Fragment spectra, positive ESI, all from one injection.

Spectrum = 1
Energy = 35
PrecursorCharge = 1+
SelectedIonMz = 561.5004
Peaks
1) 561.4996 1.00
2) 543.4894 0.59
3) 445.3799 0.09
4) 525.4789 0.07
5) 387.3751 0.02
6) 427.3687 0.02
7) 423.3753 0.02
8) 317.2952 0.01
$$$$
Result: C35H65N2O3+; most likely C35H64N2O3 as [M+H]+. No structure assigned. Estimated probability 0.72. Retention 2.7 min.
Possible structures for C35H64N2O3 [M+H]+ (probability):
- 10% CCCCCCCCCCCCC(O)C1CCC(C(O)CCCCCCCCCCCCCc2ncccn2)O1 (in silico)
- 3% CCCCCCCCCCCCCC(O)C1CCC(C(O)CCCCCCCCCCCCc2ncccn2)O1 (in silico)
- 87% other
Peak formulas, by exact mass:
- 561.4996 C35H65N2O3+ precursor
- 543.4894 C35H63N2O2+ (H2O lost)
- 525.4789 C35H61N2O+ (2 H2O lost)
- 445.3799 C28H49N2O2+ (C7H16O lost)

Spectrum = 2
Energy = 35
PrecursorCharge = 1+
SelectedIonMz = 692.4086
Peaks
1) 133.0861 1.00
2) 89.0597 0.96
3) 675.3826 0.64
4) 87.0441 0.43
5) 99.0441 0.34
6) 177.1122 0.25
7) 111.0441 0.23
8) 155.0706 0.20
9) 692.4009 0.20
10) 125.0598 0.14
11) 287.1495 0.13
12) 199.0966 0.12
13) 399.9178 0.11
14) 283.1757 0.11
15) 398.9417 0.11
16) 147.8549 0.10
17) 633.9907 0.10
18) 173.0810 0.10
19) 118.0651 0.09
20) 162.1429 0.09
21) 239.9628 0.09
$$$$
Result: C30H62NO16+; most likely C30H58O16 as [M+NH4]+. No structure assigned. Estimated probability 0.94. Retention 1.6 min.
Peak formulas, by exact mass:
- 692.4009 C30H62NO16+ precursor
- 675.3826 C30H59O16+ (NH3 lost)
- 287.1495 C14H23O6+
- 283.1757 C12H27O7+
- 239.9628 C4H2NO11+
- 199.0966 C10H15O4+
- 177.1122 C8H17O4+
- 173.0810 C8H13O4+
- 155.0706 C8H11O3+
- 125.0598 C7H9O2+
- 111.0441 C6H7O2+
- 99.0441 C5H7O2+
- 89.0597 C4H9O2+
- 87.0441 C4H7O2+

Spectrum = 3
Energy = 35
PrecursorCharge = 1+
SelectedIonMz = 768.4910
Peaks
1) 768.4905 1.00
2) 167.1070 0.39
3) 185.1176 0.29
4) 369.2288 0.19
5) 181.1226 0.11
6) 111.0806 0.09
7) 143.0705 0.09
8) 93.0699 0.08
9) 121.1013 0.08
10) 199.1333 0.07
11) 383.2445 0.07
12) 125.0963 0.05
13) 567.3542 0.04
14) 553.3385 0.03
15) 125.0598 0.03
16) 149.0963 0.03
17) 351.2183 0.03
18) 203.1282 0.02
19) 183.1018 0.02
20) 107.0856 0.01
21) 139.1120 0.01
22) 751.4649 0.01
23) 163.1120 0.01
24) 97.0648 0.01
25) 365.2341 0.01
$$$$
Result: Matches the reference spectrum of Monactin. Formula C41H66O12, ion [M+NH4]+, structure CCC1CC2CCC(O2)C(C)C(=O)OC(C)CC2CCC(O2)C(C)C(=O)OC(C)CC2CCC(O2)C(C)C(=O)OC(C)CC2CCC(O2)C(C)C(=O)O1. Isomers are not excluded. Retention 2.5 min.
Peak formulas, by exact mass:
- 768.4905 C41H70NO12+ precursor
- 751.4649 C41H67O12+ (NH3 lost)
- 567.3542 C31H51O9+
- 553.3385 C30H49O9+
- 383.2445 C21H35O6+
- 369.2288 C20H33O6+
- 203.1282 C10H19O4+
- 199.1333 C11H19O3+
- 185.1176 C10H17O3+
- 183.1018 C10H15O3+
- 181.1226 C11H17O2+
- 167.1070 C10H15O2+
- 163.1120 C11H15O+
- 149.0963 C10H13O+
- 143.0705 C7H11O3+
- 139.1120 C9H15O+
- 125.0963 C8H13O+
- 125.0598 C7H9O2+
- 121.1013 C9H13+
- 111.0806 C7H11O+
- 107.0856 C8H11+
- 97.0648 C6H9O+
- 93.0699 C7H9+

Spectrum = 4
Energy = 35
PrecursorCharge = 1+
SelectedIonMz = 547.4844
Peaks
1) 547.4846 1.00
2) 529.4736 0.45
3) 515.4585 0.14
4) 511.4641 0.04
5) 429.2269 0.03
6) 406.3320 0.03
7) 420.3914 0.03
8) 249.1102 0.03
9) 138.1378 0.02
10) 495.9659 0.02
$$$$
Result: Tentative composition C34H63N2O3+. Estimated probability 0.67. Retention 2.8 min.
Possible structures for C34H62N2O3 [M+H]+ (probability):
- 37% CCCCCCCCCCCCC(O)C1CCC(C(O)CCCCCCCCCCCCc2ncccn2)O1
- 6% CCCCCCCCCCCCC(O)C1CCC(C(O)CCCCCCCCCCCCc2cncnc2)O1
- 57% other
Peak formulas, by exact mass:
- 547.4846 C34H63N2O3+ precursor
- 529.4736 C34H61N2O2+ (H2O lost)
- 515.4585 C33H59N2O2+ (CH4O lost)
- 511.4641 C34H59N2O+ (2 H2O lost)
- 406.3320 C25H44NO3+ (C9H19N lost)

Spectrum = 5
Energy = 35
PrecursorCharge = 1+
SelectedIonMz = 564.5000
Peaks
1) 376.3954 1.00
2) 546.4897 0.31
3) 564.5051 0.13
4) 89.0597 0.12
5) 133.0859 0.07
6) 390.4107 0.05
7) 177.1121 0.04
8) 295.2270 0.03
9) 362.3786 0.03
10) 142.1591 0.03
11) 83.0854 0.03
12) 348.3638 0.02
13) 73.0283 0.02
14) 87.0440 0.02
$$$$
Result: Tentative composition C35H66NO4+. Estimated probability 0.78. Retention 2.8 min.
Peak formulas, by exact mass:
- 564.5051 C35H66NO4+ precursor
- 546.4897 C35H64NO3+ (H2O lost)
- 390.4107 C27H52N+ (C8H14O4 lost)
- 376.3954 C26H50N+ (C9H16O4 lost)

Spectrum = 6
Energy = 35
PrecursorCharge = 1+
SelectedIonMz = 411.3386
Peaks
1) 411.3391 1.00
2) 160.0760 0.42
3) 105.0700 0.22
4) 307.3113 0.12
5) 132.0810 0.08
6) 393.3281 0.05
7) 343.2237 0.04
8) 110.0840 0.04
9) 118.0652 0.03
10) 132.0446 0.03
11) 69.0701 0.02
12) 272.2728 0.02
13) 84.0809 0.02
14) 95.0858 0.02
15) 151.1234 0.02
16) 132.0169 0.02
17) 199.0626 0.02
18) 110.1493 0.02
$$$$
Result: Best formula C27H42N2O as [M+H]+; not identified further. Retention 2.5 min.
Peak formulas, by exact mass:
- 411.3391 C27H43N2O+ precursor
- 393.3281 C27H41N2+ (H2O lost)
- 307.3113 C20H39N2+ (C7H4O lost)
- 160.0760 C10H10NO+
- 151.1234 C9H15N2+
- 132.0810 C9H10N+
- 132.0446 C8H6NO+
- 118.0652 C8H8N+
- 105.0700 C8H9+
- 95.0858 C7H11+
- 84.0809 C5H10N+
- 69.0701 C5H9+

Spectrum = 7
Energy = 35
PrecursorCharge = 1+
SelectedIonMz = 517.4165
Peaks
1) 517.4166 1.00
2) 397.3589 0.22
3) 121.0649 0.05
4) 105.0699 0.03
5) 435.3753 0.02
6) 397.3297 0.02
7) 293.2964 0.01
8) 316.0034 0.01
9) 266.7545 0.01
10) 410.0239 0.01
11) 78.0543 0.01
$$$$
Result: Formula only (level 4): ion C35H53N2O+; adduct uncertain. Retention 2.4 min.
Peak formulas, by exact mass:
- 517.4166 C35H53N2O+ precursor
- 435.3753 C30H47N2+ (C5H6O lost)
- 397.3589 C27H45N2+ (C8H8O lost)
- 293.2964 C19H37N2+
- 121.0649 C8H9O+
- 105.0699 C8H9+

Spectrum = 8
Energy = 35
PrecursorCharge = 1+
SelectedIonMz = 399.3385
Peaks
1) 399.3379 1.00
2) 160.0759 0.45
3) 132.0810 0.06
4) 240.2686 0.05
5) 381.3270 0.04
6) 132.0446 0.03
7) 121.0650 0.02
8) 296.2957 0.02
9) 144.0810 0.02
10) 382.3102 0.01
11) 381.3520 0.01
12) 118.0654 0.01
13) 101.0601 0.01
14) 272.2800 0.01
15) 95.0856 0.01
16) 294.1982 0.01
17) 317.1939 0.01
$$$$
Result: Ion C26H43N2O+; neutral C26H42N2O, RDBE 7; structure open. Retention 2.5 min.
Peak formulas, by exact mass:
- 399.3379 C26H43N2O+ precursor
- 381.3270 C26H41N2+ (H2O lost)
- 296.2957 C19H38NO+ (C7H5N lost)
- 240.2686 C16H34N+ (C10H9NO lost)
- 160.0759 C10H10NO+
- 132.0810 C9H10N+
- 132.0446 C8H6NO+
- 121.0650 C8H9O+

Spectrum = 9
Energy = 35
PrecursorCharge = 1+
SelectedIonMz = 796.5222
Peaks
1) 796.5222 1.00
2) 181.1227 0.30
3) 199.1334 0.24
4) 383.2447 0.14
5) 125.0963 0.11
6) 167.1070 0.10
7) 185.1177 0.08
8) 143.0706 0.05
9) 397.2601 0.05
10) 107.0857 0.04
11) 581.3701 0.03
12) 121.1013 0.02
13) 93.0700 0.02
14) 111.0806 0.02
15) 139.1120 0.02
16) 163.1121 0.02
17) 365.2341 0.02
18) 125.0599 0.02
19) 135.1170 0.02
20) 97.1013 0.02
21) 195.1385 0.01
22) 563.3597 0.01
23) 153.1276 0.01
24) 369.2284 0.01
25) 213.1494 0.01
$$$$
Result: [M+NH4]+, C43H70O12, CCC1CC2CCC(O2)C(C)C(=O)OC(CC)CC2CCC(O2)C(C)C(=O)OC(CC)CC2CCC(O2)C(C)C(=O)OC(C)CC2CCC(O2)C(C)C(=O)O1, Trinactin [level 2]. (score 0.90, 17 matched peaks). Retention 2.8 min.
Peak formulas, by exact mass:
- 796.5222 C43H74NO12+ precursor
- 397.2601 C22H37O6+
- 383.2447 C21H35O6+
- 199.1334 C11H19O3+
- 185.1177 C10H17O3+
- 181.1227 C11H17O2+
- 167.1070 C10H15O2+
- 163.1121 C11H15O+
- 153.1276 C10H17O+
- 143.0706 C7H11O3+
- 135.1170 C10H15+
- 125.0963 C8H13O+
- 121.1013 C9H13+
- 111.0806 C7H11O+
- 107.0857 C8H11+
- 93.0700 C7H9+

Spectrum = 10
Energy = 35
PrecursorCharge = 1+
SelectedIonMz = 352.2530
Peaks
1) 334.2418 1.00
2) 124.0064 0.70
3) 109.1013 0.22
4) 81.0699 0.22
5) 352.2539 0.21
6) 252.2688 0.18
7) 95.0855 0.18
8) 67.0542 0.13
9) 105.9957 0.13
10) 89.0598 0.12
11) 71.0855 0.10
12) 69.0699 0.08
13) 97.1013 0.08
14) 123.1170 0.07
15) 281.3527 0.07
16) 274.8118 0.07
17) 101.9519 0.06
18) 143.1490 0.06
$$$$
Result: C17H38NO4S+; most likely C17H37NO4S as [M+H]+. No structure assigned. Likely class: Organic sulfonic acids and derivatives. Estimated probability 0.97. Retention 2.2 min.
Possible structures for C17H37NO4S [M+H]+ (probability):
- 30% Capnine, CC(C)CCCCCCCCCCCC(O)C(N)CS(=O)(=O)O
- 8% CCCCCCCCCCCCCCC(O)C(N)CS(=O)(=O)O (in silico)
- 62% other
Peak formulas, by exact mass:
- 352.2539 C17H38NO4S+ precursor
- 334.2418 C17H36NO3S+ (H2O lost)
- 252.2688 C17H34N+ (H4O4S lost)
- 124.0064 C2H6NO3S+
- 123.1170 C9H15+
- 109.1013 C8H13+
- 105.9957 C2H4NO2S+
- 97.1013 C7H13+
- 95.0855 C7H11+
- 81.0699 C6H9+
- 71.0855 C5H11+
- 69.0699 C5H9+
- 67.0542 C5H7+

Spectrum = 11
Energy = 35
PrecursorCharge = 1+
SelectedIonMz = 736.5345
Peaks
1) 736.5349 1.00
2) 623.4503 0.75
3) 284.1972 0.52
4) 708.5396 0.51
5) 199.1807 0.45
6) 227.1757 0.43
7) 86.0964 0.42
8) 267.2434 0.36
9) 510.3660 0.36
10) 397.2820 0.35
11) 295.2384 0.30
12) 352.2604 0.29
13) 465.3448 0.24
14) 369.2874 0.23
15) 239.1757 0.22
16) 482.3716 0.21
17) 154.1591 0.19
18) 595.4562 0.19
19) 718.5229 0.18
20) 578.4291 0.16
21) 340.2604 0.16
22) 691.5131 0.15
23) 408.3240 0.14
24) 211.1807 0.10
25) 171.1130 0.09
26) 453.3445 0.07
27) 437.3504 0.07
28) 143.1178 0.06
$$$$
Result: C38H70N7O7+; most likely C38H69N7O7 as [M+H]+. No structure assigned. Estimated probability 0.94. Retention 2.1 min.
Peak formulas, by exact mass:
- 736.5349 C38H70N7O7+ precursor
- 718.5229 C38H68N7O6+ (H2O lost)
- 708.5396 C37H70N7O6+ (CO lost)
- 691.5131 C37H67N6O6+ (CH3NO lost)
- 623.4503 C32H59N6O6+ (C6H11NO lost)
- 578.4291 C31H56N5O5+ (C7H14N2O2 lost)
- 510.3660 C26H48N5O5+
- 482.3716 C25H48N5O4+
- 465.3448 C25H45N4O4+
- 453.3445 C24H45N4O4+
- 397.2820 C20H37N4O4+
- 369.2874 C19H37N4O3+
- 352.2604 C19H34N3O3+
- 340.2604 C18H34N3O3+
- 295.2384 C17H31N2O2+
- 284.1972 C14H26N3O3+
- 267.2434 C16H31N2O+
- 239.1757 C13H23N2O2+
- 227.1757 C12H23N2O2+
- 211.1807 C12H23N2O+
- 199.1807 C11H23N2O+
- 171.1130 C8H15N2O2+
- 154.1591 C10H20N+
- 143.1178 C7H15N2O+
- 86.0964 C5H12N+

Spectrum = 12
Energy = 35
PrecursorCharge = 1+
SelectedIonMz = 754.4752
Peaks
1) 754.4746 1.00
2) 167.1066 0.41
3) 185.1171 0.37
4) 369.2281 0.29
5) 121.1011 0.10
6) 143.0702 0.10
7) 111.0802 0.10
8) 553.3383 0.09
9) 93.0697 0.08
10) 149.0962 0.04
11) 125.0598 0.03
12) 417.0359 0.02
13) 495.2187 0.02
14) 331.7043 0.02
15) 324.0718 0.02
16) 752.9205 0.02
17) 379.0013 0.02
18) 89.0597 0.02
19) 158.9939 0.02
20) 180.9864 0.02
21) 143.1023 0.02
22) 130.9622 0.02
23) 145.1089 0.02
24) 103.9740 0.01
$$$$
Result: Ion formula C40H68NO12+; adduct and structure open. Estimated probability 1.00. Retention 2.4 min.
Peak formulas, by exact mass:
- 754.4746 C40H68NO12+ precursor
- 553.3383 C30H49O9+
- 369.2281 C20H33O6+
- 324.0718 C14H14NO8+
- 185.1171 C10H17O3+
- 167.1066 C10H15O2+
- 149.0962 C10H13O+
- 143.0702 C7H11O3+
- 125.0598 C7H9O2+
- 121.1011 C9H13+
- 111.0802 C7H11O+
- 93.0697 C7H9+
- 89.0597 C4H9O2+

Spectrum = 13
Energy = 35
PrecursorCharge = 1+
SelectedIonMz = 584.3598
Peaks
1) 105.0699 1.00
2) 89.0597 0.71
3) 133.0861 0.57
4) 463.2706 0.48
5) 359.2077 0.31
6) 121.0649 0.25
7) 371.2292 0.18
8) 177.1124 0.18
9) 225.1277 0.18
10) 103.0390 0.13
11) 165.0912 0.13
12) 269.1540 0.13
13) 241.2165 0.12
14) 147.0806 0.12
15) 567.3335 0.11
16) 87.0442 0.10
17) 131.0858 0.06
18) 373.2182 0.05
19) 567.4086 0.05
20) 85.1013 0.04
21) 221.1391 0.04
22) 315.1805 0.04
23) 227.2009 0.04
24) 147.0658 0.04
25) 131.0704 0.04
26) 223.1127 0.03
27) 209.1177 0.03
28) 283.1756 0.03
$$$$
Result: The ion is best explained as C34H50NO7+. Retention 2.1 min.
Peak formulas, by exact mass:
- 567.3335 C34H47O7+ (NH3 lost)
- 463.2706 C26H39O7+ (C8H11N lost)
- 371.2292 C19H33NO6+•
- 359.2077 C18H31O7+
- 269.1540 C18H21O2+
- 241.2165 C15H29O2+
- 225.1277 C16H17O+
- 165.0912 C10H13O2+
- 147.0806 C10H11O+
- 131.0858 C10H11+
- 121.0649 C8H9O+
- 105.0699 C8H9+
- 103.0390 C4H7O3+
- 87.0442 C4H7O2+
- 85.1013 C6H13+

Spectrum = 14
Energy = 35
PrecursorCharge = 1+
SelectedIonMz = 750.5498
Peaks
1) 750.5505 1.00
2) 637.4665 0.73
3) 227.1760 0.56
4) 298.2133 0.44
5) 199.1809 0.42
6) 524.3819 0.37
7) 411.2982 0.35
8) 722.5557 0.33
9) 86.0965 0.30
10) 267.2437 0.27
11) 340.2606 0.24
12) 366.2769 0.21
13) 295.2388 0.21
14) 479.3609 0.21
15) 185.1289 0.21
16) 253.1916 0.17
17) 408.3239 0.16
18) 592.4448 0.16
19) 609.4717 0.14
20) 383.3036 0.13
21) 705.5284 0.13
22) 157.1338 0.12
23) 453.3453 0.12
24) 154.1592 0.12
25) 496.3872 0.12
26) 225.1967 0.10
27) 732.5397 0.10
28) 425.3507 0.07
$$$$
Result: C39H72N7O7+; most likely C39H71N7O7 as [M+H]+. No structure assigned. Estimated probability 0.99. Retention 2.1 min.
Possible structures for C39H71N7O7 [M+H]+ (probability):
- 13% CC(C)CC1NC(=O)C(C)NC(=O)C(CC(C)C)NC(=O)C(CC(C)C)NC(=O)C(CC(C)C)NC(=O)C(CC(C)C)NC(=O)C(CC(C)C)NC1=O (in silico)
- 87% other
Peak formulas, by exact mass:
- 750.5505 C39H72N7O7+ precursor
- 732.5397 C39H70N7O6+ (H2O lost)
- 722.5557 C38H72N7O6+ (CO lost)
- 705.5284 C38H69N6O6+ (CH3NO lost)
- 637.4665 C33H61N6O6+ (C6H11NO lost)
- 592.4448 C32H58N5O5+ (C7H14N2O2 lost)
- 524.3819 C27H50N5O5+
- 496.3872 C26H50N5O4+
- 340.2606 C18H34N3O3+
- 298.2133 C15H28N3O3+
- 295.2388 C17H31N2O2+
- 267.2437 C16H31N2O+
- 253.1916 C14H25N2O2+
- 227.1760 C12H23N2O2+
- 225.1967 C13H25N2O+
- 199.1809 C11H23N2O+
- 185.1289 C9H17N2O2+
- 157.1338 C8H17N2O+
- 154.1592 C10H20N+
- 86.0965 C5H12N+

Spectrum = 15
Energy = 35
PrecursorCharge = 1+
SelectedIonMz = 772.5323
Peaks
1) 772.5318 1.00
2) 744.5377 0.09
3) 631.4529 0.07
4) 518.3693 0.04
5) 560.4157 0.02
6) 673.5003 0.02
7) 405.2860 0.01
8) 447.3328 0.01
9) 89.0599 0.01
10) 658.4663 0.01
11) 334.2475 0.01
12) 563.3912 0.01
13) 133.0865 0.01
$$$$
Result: C39H71N7NaO7+; most likely C39H71N7O7 as [M+Na]+. No structure assigned. Another ion of the same compound would help confirm this. Estimated probability 0.92. Retention 2.1 min.
Peak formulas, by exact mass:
- 772.5318 C39H71N7NaO7+ precursor
- 744.5377 C38H71N7NaO6+ (CO lost)
- 334.2475 C17H33N3NaO2+

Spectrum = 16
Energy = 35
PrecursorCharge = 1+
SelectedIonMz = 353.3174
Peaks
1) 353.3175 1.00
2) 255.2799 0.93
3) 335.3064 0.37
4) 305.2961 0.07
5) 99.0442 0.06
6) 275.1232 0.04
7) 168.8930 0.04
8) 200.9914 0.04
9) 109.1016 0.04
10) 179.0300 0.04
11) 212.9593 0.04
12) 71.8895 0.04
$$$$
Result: Tentative composition C21H41N2O2+. Estimated probability 0.78. Retention 2.4 min.
Peak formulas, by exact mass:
- 353.3175 C21H41N2O2+ precursor
- 335.3064 C21H39N2O+ (H2O lost)
- 305.2961 C20H37N2+ (CH4O2 lost)
- 255.2799 C16H35N2+ (C5H6O2 lost)
- 109.1016 C8H13+
- 99.0442 C5H7O2+

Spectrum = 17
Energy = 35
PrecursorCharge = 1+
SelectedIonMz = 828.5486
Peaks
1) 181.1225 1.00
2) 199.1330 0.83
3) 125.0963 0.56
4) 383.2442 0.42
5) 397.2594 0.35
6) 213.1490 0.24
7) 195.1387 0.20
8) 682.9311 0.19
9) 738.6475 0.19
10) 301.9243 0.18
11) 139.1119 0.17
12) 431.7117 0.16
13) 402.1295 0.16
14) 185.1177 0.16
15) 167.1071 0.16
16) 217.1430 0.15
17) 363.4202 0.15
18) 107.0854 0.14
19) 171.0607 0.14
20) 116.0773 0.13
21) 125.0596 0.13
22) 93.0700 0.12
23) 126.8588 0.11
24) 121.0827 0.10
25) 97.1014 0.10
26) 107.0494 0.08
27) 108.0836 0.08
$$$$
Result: C44H78NO13+; most likely C44H74O13 as [M+NH4]+. No structure assigned. Likely class: Carboxylic acids and derivatives. Estimated probability 0.94. Retention 2.2 min.
Peak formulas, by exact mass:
- 397.2594 C22H37O6+
- 383.2442 C21H35O6+
- 217.1430 C11H21O4+
- 213.1490 C12H21O3+
- 199.1330 C11H19O3+
- 195.1387 C12H19O2+
- 185.1177 C10H17O3+
- 181.1225 C11H17O2+
- 167.1071 C10H15O2+
- 139.1119 C9H15O+
- 125.0963 C8H13O+
- 125.0596 C7H9O2+
- 107.0854 C8H11+
- 107.0494 C7H7O+
- 97.1014 C7H13+
- 93.0700 C7H9+

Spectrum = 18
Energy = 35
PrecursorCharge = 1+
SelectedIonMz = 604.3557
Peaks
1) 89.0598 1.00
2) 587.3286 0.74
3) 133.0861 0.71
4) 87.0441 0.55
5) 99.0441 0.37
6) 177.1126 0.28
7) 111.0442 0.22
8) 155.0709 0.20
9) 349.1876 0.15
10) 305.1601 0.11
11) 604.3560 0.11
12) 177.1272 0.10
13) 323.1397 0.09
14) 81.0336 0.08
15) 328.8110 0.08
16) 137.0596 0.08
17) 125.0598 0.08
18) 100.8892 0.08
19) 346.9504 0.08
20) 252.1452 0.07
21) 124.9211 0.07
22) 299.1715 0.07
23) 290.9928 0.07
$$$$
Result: C26H54NO14+; most likely C26H50O14 as [M+NH4]+. No structure assigned. Estimated probability 0.93. Retention 1.6 min.
Peak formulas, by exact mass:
- 604.3560 C26H54NO14+ precursor
- 587.3286 C26H51O14+ (NH3 lost)
- 305.1601 C14H25O7+
- 252.1452 C10H22NO6+
- 177.1272 C12H17O+
- 177.1126 C8H17O4+
- 155.0709 C8H11O3+
- 137.0596 C8H9O2+
- 125.0598 C7H9O2+
- 111.0442 C6H7O2+
- 99.0441 C5H7O2+
- 89.0598 C4H9O2+
- 87.0441 C4H7O2+
- 81.0336 C5H5O+

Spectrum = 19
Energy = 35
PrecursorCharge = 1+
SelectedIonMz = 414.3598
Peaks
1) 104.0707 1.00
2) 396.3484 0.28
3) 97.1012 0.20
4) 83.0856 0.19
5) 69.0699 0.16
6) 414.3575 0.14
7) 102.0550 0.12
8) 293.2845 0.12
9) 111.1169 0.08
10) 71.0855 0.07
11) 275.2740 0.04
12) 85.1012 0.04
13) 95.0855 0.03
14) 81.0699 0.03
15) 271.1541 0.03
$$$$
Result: Ion formula C24H48NO4+; adduct and structure open. Estimated probability 1.00. Retention 2.7 min.
Peak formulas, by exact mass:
- 414.3575 C24H48NO4+ precursor
- 396.3484 C24H46NO3+ (H2O lost)
- 293.2845 C20H37O+ (C4H11NO3 lost)
- 111.1169 C8H15+
- 104.0707 C4H10NO2+
- 102.0550 C4H8NO2+
- 97.1012 C7H13+
- 83.0856 C6H11+
- 71.0855 C5H11+
- 69.0699 C5H9+

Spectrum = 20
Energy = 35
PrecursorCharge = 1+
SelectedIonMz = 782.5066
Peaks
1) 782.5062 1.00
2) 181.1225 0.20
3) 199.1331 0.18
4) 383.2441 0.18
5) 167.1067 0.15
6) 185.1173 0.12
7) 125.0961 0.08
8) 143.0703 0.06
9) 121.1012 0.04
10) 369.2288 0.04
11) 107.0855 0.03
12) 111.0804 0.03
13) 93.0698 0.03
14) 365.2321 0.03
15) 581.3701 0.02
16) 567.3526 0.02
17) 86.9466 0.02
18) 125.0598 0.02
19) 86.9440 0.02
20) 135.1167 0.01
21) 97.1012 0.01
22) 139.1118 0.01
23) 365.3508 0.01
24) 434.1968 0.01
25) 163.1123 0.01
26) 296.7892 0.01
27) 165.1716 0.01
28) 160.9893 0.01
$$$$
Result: [M+NH4]+ of Dinactin (C42H68O12); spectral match. CCC1CC2CCC(O2)C(C)C(=O)OC(C)CC2CCC(O2)C(C)C(=O)OC(CC)CC2CCC(O2)C(C)C(=O)OC(C)CC2CCC(O2)C(C)C(=O)O1. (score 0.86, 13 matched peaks). Retention 2.7 min.
Peak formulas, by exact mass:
- 782.5062 C42H72NO12+ precursor
- 383.2441 C21H35O6+
- 369.2288 C20H33O6+
- 365.2321 C21H33O5+
- 199.1331 C11H19O3+
- 185.1173 C10H17O3+
- 181.1225 C11H17O2+
- 167.1067 C10H15O2+
- 163.1123 C11H15O+
- 143.0703 C7H11O3+
- 125.0961 C8H13O+
- 121.1012 C9H13+
- 111.0804 C7H11O+
- 93.0698 C7H9+

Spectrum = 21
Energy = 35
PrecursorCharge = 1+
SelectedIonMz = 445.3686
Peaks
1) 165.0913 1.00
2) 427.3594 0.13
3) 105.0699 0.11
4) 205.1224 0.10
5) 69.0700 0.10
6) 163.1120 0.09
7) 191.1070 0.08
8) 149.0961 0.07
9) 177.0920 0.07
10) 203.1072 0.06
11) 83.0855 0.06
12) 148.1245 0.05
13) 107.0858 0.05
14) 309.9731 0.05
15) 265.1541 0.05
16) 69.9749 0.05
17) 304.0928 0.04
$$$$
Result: Tentative composition C29H49O3+. Estimated probability 0.66. Retention 2.7 min.
Peak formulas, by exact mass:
- 205.1224 C13H17O2+
- 203.1072 C13H15O2+
- 191.1070 C12H15O2+
- 177.0920 C11H13O2+
- 165.0913 C10H13O2+
- 163.1120 C11H15O+
- 149.0961 C10H13O+
- 107.0858 C8H11+
- 105.0699 C8H9+
- 83.0855 C6H11+
- 69.0700 C5H9+

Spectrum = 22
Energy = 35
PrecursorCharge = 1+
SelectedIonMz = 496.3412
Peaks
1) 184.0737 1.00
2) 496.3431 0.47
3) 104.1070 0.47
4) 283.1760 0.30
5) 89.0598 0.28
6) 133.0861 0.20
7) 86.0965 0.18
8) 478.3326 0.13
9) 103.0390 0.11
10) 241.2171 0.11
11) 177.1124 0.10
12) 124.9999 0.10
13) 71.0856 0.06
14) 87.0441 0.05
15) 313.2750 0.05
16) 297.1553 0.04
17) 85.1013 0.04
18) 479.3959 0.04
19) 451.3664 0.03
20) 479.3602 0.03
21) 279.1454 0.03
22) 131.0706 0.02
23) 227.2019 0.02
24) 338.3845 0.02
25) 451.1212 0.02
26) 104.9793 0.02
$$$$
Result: Level 3: C24H50NO7P | [M+H]+ | LPC 16:0 or isomer. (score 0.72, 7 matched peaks). Retention 2.4 min.
Peak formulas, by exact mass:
- 496.3431 C24H51NO7P+ precursor
- 313.2750 C19H37O3+ (C5H14NO4P lost)
- 184.0737 C5H15NO4P+
- 124.9999 C2H6O4P+
- 104.1070 C5H14NO+
- 86.0965 C5H12N+
- 71.0856 C5H11+

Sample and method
Species: Homo sapiens
Instrument: Obitrap ID-X Tribrid
Method: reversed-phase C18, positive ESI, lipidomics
Decomposition stage: Skeletonised
Material: tibial bone
Clinical group: deceased body donor
Time: 219 days post-mortem
Title: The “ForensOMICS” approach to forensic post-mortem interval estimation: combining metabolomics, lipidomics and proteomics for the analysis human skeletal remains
